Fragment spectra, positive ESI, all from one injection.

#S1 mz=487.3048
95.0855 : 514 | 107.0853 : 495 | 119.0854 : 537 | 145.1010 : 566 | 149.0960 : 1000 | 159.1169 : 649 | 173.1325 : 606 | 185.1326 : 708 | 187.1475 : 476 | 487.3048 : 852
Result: Ion formula C29H43O6+; adduct and structure open. Elutes at 4.5 min.
Assigned peaks: 487.3048: C29H43O6+ precursor | 187.1475: C14H19+ | 185.1326: C14H17+ | 173.1325: C13H17+ | 159.1169: C12H15+ | 149.0960: C10H13O+ | 145.1010: C11H13+ | 119.0854: C9H11+ | 107.0853: C8H11+ | 95.0855: C7H11+

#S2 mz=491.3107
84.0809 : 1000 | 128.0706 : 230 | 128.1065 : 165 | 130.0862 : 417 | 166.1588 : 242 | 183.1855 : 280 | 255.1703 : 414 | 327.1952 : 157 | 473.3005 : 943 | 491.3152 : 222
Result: Ion formula probably C27H43N2O6+. Elutes at 4.6 min.
Assigned peaks: 491.3152: C27H43N2O6+ precursor | 473.3005: C27H41N2O5+ (H2O lost) | 327.1952: C21H27O3+ | 255.1703: C13H23N2O3+ | 183.1855: C11H23N2+ | 166.1588: C11H20N+ | 130.0862: C6H12NO2+ | 128.1065: C7H14NO+ | 128.0706: C6H10NO2+ | 84.0809: C5H10N+

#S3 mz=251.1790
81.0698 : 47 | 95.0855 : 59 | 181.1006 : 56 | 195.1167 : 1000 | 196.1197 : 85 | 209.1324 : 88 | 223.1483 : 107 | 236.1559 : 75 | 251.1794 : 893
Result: Ion formula C19H23+; adduct and structure open. Elutes at 4.6 min.
Assigned peaks: 251.1794: C19H23+ precursor | 223.1483: C17H19+ (C2H4 lost) | 209.1324: C16H17+ (C3H6 lost) | 195.1167: C15H15+ (C4H8 lost) | 181.1006: C14H13+ (C5H10 lost) | 95.0855: C7H11+ | 81.0698: C6H9+

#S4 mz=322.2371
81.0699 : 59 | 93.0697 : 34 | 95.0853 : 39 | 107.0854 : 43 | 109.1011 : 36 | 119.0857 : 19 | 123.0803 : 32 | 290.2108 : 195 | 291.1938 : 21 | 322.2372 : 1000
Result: Ion formula C19H32NO3+; adduct and structure open. Elutes at 4.6 min.
Assigned peaks: 322.2372: C19H32NO3+ precursor | 290.2108: C18H28NO2+ (CH4O lost) | 123.0803: C8H11O+ | 119.0857: C9H11+ | 109.1011: C8H13+ | 107.0854: C8H11+ | 95.0853: C7H11+ | 93.0697: C7H9+ | 81.0699: C6H9+

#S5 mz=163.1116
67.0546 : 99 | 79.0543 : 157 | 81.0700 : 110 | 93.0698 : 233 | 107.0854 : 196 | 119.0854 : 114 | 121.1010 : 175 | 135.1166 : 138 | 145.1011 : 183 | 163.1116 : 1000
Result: Level 3: related to the [M+H-2H2O]+ ion of Dihydrojasmonic Acid, CCCCCC1C(=O)CCC1CC(=O)O, with -CH2 (-14.0157 Da). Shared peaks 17, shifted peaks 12. Ion formula C11H15O+. The scaffold is a hypothesis. Elutes at 4.3 min.
Assigned peaks: 163.1116: C11H15O+ precursor | 145.1011: C11H13+ (H2O lost) | 135.1166: C10H15+ (CO lost) | 121.1010: C9H13+ (C2H2O lost) | 119.0854: C9H11+ (C2H4O lost) | 107.0854: C8H11+ (C3H4O lost) | 93.0698: C7H9+ (C4H6O lost) | 81.0700: C6H9+ (C5H6O lost) | 79.0543: C6H7+ (C5H8O lost) | 67.0546: C5H7+ (C6H8O lost)

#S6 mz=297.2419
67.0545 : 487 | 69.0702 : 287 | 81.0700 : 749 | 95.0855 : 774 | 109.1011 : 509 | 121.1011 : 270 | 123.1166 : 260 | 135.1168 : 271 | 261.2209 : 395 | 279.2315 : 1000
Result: Ion formula C18H33O3+; adduct and structure open. Elutes at 4.4 min.
Assigned peaks: 279.2315: C18H31O2+ (H2O lost) | 261.2209: C18H29O+ (2 H2O lost) | 135.1168: C10H15+ | 123.1166: C9H15+ | 121.1011: C9H13+ | 109.1011: C8H13+ | 95.0855: C7H11+ | 81.0700: C6H9+ | 69.0702: C5H9+ | 67.0545: C5H7+

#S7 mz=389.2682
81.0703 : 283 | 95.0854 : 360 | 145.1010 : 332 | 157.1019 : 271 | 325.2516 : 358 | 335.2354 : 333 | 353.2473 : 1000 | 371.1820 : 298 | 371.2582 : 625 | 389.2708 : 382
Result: Ion formula C24H37O4+; adduct and structure open. Class: Steroids and steroid derivatives. Elutes at 4.4 min.
Assigned peaks: 389.2708: C24H37O4+ precursor | 371.2582: C24H35O3+ (H2O lost) | 353.2473: C24H33O2+ (2 H2O lost) | 325.2516: C23H33O+ (CH2O2 + H2O lost) | 157.1019: C12H13+ | 145.1010: C11H13+ | 95.0854: C7H11+ | 81.0703: C6H9+

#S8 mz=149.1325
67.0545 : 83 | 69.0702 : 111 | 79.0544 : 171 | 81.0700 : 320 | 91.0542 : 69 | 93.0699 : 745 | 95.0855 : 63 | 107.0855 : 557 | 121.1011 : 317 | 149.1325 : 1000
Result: Ion formula C11H17+; adduct and structure open. Elutes at 4.4 min.
Assigned peaks: 149.1325: C11H17+ precursor | 121.1011: C9H13+ (C2H4 lost) | 107.0855: C8H11+ (C3H6 lost) | 95.0855: C7H11+ (C4H6 lost) | 93.0699: C7H9+ (C4H8 lost) | 91.0542: C7H7+ (C4H10 lost) | 81.0700: C6H9+ (C5H8 lost) | 79.0544: C6H7+ (C5H10 lost) | 69.0702: C5H9+ (C6H8 lost) | 67.0545: C5H7+ (C6H10 lost)

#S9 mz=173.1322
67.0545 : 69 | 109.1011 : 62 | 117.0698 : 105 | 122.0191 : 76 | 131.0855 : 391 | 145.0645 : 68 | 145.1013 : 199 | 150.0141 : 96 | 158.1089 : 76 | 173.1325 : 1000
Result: Ion formula C13H17+; adduct and structure open. Elutes at 4.5 min.
Assigned peaks: 173.1325: C13H17+ precursor | 158.1089: C12H14+• | 145.1013: C11H13+ (C2H4 lost) | 131.0855: C10H11+ (C3H6 lost) | 117.0698: C9H9+ (C4H8 lost) | 109.1011: C8H13+ (C5H4 lost) | 67.0545: C5H7+

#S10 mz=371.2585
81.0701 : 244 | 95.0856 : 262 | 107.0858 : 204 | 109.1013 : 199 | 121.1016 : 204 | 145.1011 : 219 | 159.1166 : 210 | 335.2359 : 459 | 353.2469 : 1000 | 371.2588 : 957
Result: Ion formula C24H35O3+; adduct and structure open. Class: Steroids and steroid derivatives. Elutes at 4.6 min.
Assigned peaks: 371.2588: C24H35O3+ precursor | 353.2469: C24H33O2+ (H2O lost) | 335.2359: C24H31O+ (2 H2O lost) | 159.1166: C12H15+ | 145.1011: C11H13+ | 121.1016: C9H13+ | 109.1013: C8H13+ | 107.0858: C8H11+ | 95.0856: C7H11+ | 81.0701: C6H9+

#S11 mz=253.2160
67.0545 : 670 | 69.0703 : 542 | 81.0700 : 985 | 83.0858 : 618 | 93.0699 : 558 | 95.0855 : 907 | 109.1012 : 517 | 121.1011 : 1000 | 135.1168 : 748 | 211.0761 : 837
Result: Ion formula C16H29O2+; adduct and structure open. Elutes at 4.6 min.
Assigned peaks: 135.1168: C10H15+ | 121.1011: C9H13+ | 109.1012: C8H13+ | 95.0855: C7H11+ | 93.0699: C7H9+ | 83.0858: C6H11+ | 81.0700: C6H9+ | 69.0703: C5H9+ | 67.0545: C5H7+

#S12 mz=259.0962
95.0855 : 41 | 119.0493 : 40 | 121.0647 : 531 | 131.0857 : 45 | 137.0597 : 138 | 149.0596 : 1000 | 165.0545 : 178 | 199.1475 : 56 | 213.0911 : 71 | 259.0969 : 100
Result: Ion formula C15H15O4+; adduct and structure open. Class: Stilbenes. Elutes at 4.4 min.
Assigned peaks: 259.0969: C15H15O4+ precursor | 213.0911: C14H13O2+ (CH2O2 lost) | 165.0545: C9H9O3+ (C6H6O lost) | 149.0596: C9H9O2+ | 137.0597: C8H9O2+ | 131.0857: C10H11+ | 121.0647: C8H9O+ | 119.0493: C8H7O+ | 95.0855: C7H11+

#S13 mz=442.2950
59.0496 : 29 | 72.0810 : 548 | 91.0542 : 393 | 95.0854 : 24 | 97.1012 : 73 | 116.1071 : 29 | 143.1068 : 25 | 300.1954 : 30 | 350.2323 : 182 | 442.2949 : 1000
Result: Ion formula probably C27H40NO4+. Elutes at 4.7 min.
Assigned peaks: 442.2949: C27H40NO4+ precursor | 350.2323: C20H32NO4+ (C7H8 lost) | 300.1954: C19H26NO2+ | 143.1068: C8H15O2+ | 116.1071: C6H14NO+ | 97.1012: C7H13+ | 95.0854: C7H11+ | 91.0542: C7H7+ | 72.0810: C4H10N+ | 59.0496: C3H7O+
Ranked candidates for C27H40NO4 [M]+: 12% CC(C)(CC(C)(C)c1ccc(OCCOCC[N+](C)(C)Cc2ccccc2)cc1)C(=O)O (in silico) | 88% none of these

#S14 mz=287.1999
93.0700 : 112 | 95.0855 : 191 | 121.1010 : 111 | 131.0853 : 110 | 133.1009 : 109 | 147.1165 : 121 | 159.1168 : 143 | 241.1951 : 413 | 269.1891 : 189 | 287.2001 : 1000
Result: Ion formula C19H27O2+; adduct and structure open. Elutes at 4.6 min.
Assigned peaks: 287.2001: C19H27O2+ precursor | 269.1891: C19H25O+ (H2O lost) | 241.1951: C18H25+ (CH2O2 lost) | 159.1168: C12H15+ | 147.1165: C11H15+ | 133.1009: C10H13+ | 131.0853: C10H11+ | 121.1010: C9H13+ | 95.0855: C7H11+ | 93.0700: C7H9+

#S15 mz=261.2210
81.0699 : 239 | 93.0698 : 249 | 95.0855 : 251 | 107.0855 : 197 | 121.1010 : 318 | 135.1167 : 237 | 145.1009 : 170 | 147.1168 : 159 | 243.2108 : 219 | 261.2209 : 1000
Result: Ion formula C18H29O+; adduct and structure open. Class: Fatty Acyls. Elutes at 4.4 min.
Assigned peaks: 261.2209: C18H29O+ precursor | 243.2108: C18H27+ (H2O lost) | 147.1168: C11H15+ | 145.1009: C11H13+ | 135.1167: C10H15+ | 121.1010: C9H13+ | 107.0855: C8H11+ | 95.0855: C7H11+ | 93.0698: C7H9+ | 81.0699: C6H9+

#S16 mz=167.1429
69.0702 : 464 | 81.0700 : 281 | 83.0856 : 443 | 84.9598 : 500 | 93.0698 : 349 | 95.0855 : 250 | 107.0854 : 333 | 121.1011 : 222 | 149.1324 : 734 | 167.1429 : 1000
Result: Ion formula C11H19O+; adduct and structure open. Elutes at 4.4 min.
Assigned peaks: 167.1429: C11H19O+ precursor | 149.1324: C11H17+ (H2O lost) | 121.1011: C9H13+ (C2H6O lost) | 107.0854: C8H11+ (C3H8O lost) | 95.0855: C7H11+ (C4H8O lost) | 93.0698: C7H9+ (C4H10O lost) | 83.0856: C6H11+ (C5H8O lost) | 81.0700: C6H9+ (C5H10O lost) | 69.0702: C5H9+ (C6H10O lost)

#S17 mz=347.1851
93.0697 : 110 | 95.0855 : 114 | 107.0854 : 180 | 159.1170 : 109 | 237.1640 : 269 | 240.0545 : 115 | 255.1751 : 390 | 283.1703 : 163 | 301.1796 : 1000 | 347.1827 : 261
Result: Ion formula C20H27O5+; adduct and structure open. Elutes at 4.4 min.
Assigned peaks: 347.1827: C20H27O5+ precursor | 301.1796: C19H25O3+ (CH2O2 lost) | 283.1703: C19H23O2+ (CH2O2 + H2O lost) | 255.1751: C18H23O+ (C2H4O4 lost) | 237.1640: C18H21+ | 159.1170: C12H15+ | 107.0854: C8H11+ | 95.0855: C7H11+ | 93.0697: C7H9+

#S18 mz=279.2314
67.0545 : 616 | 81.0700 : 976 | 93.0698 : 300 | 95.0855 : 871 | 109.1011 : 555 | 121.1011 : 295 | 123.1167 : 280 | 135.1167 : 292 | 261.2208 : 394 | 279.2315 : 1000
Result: Ion formula C18H31O2+; adduct and structure open. Class: Fatty Acyls. Elutes at 4.4 min.
Assigned peaks: 279.2315: C18H31O2+ precursor | 261.2208: C18H29O+ (H2O lost) | 135.1167: C10H15+ | 123.1167: C9H15+ | 121.1011: C9H13+ | 109.1011: C8H13+ | 95.0855: C7H11+ | 93.0698: C7H9+ | 81.0700: C6H9+ | 67.0545: C5H7+

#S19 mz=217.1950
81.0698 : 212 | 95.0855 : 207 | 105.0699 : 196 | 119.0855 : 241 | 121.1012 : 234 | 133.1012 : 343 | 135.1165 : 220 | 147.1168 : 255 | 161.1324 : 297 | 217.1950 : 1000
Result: Ion formula C16H25+; adduct and structure open. Elutes at 4.6 min.
Assigned peaks: 217.1950: C16H25+ precursor | 161.1324: C12H17+ (C4H8 lost) | 147.1168: C11H15+ (C5H10 lost) | 135.1165: C10H15+ (C6H10 lost) | 133.1012: C10H13+ (C6H12 lost) | 121.1012: C9H13+ (C7H12 lost) | 119.0855: C9H11+ (C7H14 lost) | 105.0699: C8H9+ | 95.0855: C7H11+ | 81.0698: C6H9+

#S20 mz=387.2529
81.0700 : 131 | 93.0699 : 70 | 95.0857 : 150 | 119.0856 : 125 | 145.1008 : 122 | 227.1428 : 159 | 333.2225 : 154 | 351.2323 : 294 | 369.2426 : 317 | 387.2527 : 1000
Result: Ion formula C24H35O4+; adduct and structure open. Class: Steroids and steroid derivatives. Elutes at 4.5 min.
Assigned peaks: 387.2527: C24H35O4+ precursor | 369.2426: C24H33O3+ (H2O lost) | 351.2323: C24H31O2+ (2 H2O lost) | 333.2225: C24H29O+ (3 H2O lost) | 227.1428: C16H19O+ | 145.1008: C11H13+ | 119.0856: C9H11+ | 95.0857: C7H11+ | 93.0699: C7H9+ | 81.0700: C6H9+

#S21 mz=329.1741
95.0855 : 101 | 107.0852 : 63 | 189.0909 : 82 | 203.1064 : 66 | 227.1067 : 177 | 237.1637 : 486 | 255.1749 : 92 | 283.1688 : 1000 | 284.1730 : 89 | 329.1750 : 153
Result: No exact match. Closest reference: Gibberellin A12, C=C1CC23CC1CCC2C1(C)CCCC(C)(C(=O)O)C1C3C(=O)O ([M+H]+ 333.2060), shifted by -4.0313 (-H4). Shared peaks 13, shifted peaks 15. Ion C20H25O4+, neutral C20H24O4. The formula is firmer than the structure. Elutes at 4.4 min.
Assigned peaks: 329.1750: C20H25O4+ precursor | 283.1688: C19H23O2+ (CH2O2 lost) | 255.1749: C18H23O+ (C2H2O3 lost) | 237.1637: C18H21+ (C2H4O4 lost) | 227.1067: C15H15O2+ | 189.0909: C12H13O2+ | 107.0852: C8H11+ | 95.0855: C7H11+

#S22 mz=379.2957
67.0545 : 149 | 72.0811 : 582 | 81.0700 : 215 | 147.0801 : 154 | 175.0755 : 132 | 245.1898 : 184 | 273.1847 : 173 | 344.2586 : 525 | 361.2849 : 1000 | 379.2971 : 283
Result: C22H39N2O3+; most likely C22H38N2O3 as [M+H]+. No structure assigned. Elutes at 4.6 min.
Assigned peaks: 379.2971: C22H39N2O3+ precursor | 361.2849: C22H37N2O2+ (H2O lost) | 344.2586: C22H34NO2+ (H2O + NH3 lost) | 245.1898: C17H25O+ | 175.0755: C11H11O2+ | 147.0801: C10H11O+ | 81.0700: C6H9+ | 72.0811: C4H10N+ | 67.0545: C5H7+

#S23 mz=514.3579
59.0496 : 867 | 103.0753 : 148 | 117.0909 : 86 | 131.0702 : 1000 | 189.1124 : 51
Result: C24H52NO10+; most likely C24H48O10 as [M+NH4]+. No structure assigned. Elutes at 4.6 min.
Assigned peaks: 189.1124: C9H17O4+ | 131.0702: C6H11O3+ | 117.0909: C6H13O2+ | 103.0753: C5H11O2+ | 59.0496: C3H7O+
Ranked candidates for C24H48O10 [M+NH4]+: 16% CC(O)COC(C)COC(C)COC(C)COC(C)COC(C)COC(C)COC(C)C(=O)O (in silico) | 8% CC(O)COC(C)COC(C)COC(C)C(=O)OC(C)COC(C)COC(C)COC(C)CO | 4% CC(O)COC(C)COC(C)COC(C)COC(C)COC(C)COC(C)COCCC(=O)O | 72% none of these

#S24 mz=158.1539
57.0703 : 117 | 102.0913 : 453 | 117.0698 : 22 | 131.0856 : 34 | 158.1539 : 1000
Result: C9H20NO+; most likely C9H19NO as [M+H]+. No structure assigned. Elutes at 4.6 min.
Assigned peaks: 158.1539: C9H20NO+ precursor | 102.0913: C5H12NO+ (C4H8 lost) | 57.0703: C4H9+

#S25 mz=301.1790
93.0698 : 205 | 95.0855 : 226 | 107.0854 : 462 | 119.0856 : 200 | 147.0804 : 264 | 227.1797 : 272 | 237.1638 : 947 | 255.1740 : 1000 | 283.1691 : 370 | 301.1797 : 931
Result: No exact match. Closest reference: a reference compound, CC1(C(=O)O)CCCC2(C)C1CCC13CC(CCC21)C1(CO)OC31 ([M+H-H2O]+ 317.2111), shifted by -16.0313 (-CH4). (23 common, 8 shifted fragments) That gives C19H25O3+. The link is tentative. Elutes at 4.4 min.
Assigned peaks: 301.1797: C19H25O3+ precursor | 283.1691: C19H23O2+ (H2O lost) | 255.1740: C18H23O+ (CH2O2 lost) | 237.1638: C18H21+ (CH2O2 + H2O lost) | 227.1797: C17H23+ (C2H2O3 lost) | 119.0856: C9H11+ | 107.0854: C8H11+ | 95.0855: C7H11+ | 93.0698: C7H9+

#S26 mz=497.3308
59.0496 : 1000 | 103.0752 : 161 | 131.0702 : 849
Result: Ion formula C24H49O10+; adduct and structure open. Elutes at 4.6 min.
Assigned peaks: 131.0702: C6H11O3+ | 103.0752: C5H11O2+ | 59.0496: C3H7O+

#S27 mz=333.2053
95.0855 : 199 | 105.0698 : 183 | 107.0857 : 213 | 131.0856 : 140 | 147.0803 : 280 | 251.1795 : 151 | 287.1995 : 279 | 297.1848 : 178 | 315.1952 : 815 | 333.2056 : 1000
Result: C20H29O4+; most likely C20H28O4 as [M+H]+. No structure assigned. Elutes at 4.7 min.
Assigned peaks: 333.2056: C20H29O4+ precursor | 315.1952: C20H27O3+ (H2O lost) | 297.1848: C20H25O2+ (2 H2O lost) | 287.1995: C19H27O2+ (CH2O2 lost) | 251.1795: C19H23+ (CH6O4 lost) | 147.0803: C10H11O+ | 131.0856: C10H11+ | 107.0857: C8H11+ | 105.0698: C8H9+ | 95.0855: C7H11+
Ranked candidates for C20H28O4 [M+H]+: 12% C=C1C(=O)C23CCC4C(C)(C(=O)O)CCCC4(C)C2CCC1(O)C3 | 8% CC(C)(O)c1ccc2c(c1)C(O)CC1C(C)(C(=O)O)CCCC21C | 7% 9-Hydroxy-15-oxokaur-16-en-19-oic acid, C=C1C(=O)C23CCC4C(C)(C(=O)O)CCCC4(C)C2(O)CCC1C3 | 4% C=C1C(=O)C23CCC4C(C)(C(=O)O)CCCC4(C)C2C(O)CC1C3 | 3% CC1(C(=O)O)CCCC2(C)C3CCC4(O)CC3(C=C4C=O)CCC12 | 66% none of these

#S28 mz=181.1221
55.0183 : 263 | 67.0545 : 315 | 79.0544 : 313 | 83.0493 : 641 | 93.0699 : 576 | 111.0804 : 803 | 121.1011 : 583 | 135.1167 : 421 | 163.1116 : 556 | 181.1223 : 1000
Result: [M+H]+ of C11H16O2. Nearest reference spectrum Dihydroactinidiolide, C1(=O)C=C2C(C)(C)CCCC2(C)O1; the fit is partial, so an isomer is as likely. Class: Organoheterocyclic compounds / Benzofurans. Elutes at 4.3 min.
Assigned peaks: 181.1223: C11H17O2+ precursor | 163.1116: C11H15O+ (H2O lost) | 135.1167: C10H15+ (CH2O2 lost) | 121.1011: C9H13+ (C2H4O2 lost) | 111.0804: C7H11O+ (C4H6O lost) | 93.0699: C7H9+ (C4H8O2 lost) | 79.0544: C6H7+ | 67.0545: C5H7+ | 55.0183: C3H3O+

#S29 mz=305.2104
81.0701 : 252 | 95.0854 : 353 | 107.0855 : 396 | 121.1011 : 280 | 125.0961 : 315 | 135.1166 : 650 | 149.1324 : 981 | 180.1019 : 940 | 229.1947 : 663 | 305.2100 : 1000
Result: Ion formula C19H29O3+; adduct and structure open. Elutes at 4.6 min.
Assigned peaks: 305.2100: C19H29O3+ precursor | 229.1947: C17H25+ (C2H4O3 lost) | 149.1324: C11H17+ | 135.1166: C10H15+ | 125.0961: C8H13O+ | 121.1011: C9H13+ | 107.0855: C8H11+ | 95.0854: C7H11+ | 81.0701: C6H9+

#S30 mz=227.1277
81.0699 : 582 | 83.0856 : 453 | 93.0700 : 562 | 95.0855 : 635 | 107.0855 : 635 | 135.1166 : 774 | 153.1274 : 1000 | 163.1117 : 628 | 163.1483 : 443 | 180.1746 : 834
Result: Ion formula C12H19O4+; adduct and structure open. Elutes at 4.3 min.
Assigned peaks: 163.1117: C11H15O+ (CH2O2 + H2O lost) | 153.1274: C10H17O+ (C2H2O3 lost) | 135.1166: C10H15+ (C2H4O4 lost) | 107.0855: C8H11+ | 95.0855: C7H11+ | 93.0700: C7H9+ | 83.0856: C6H11+ | 81.0699: C6H9+

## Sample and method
Source: Mus musculus
Mass spectrometer: Q Exactive
Preparation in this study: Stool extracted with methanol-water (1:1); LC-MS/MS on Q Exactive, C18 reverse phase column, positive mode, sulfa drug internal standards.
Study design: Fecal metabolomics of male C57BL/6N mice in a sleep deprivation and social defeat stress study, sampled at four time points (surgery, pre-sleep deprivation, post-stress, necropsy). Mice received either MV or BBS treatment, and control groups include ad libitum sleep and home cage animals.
Sample: extract: methanol-water (1:1); sleep: ad libitum; latitude and longitude as deposited: 42.06 N, 87.67 W; method: C18 reverse phase, positive mode, Q Exactive; treatment: BBS (control); strain: C57BL/6N; material: stool; time: surgery
Data set: ONR Primary - Stool
Tags: sleep, GNPS, ONR, Stool, Metabolomics
Repository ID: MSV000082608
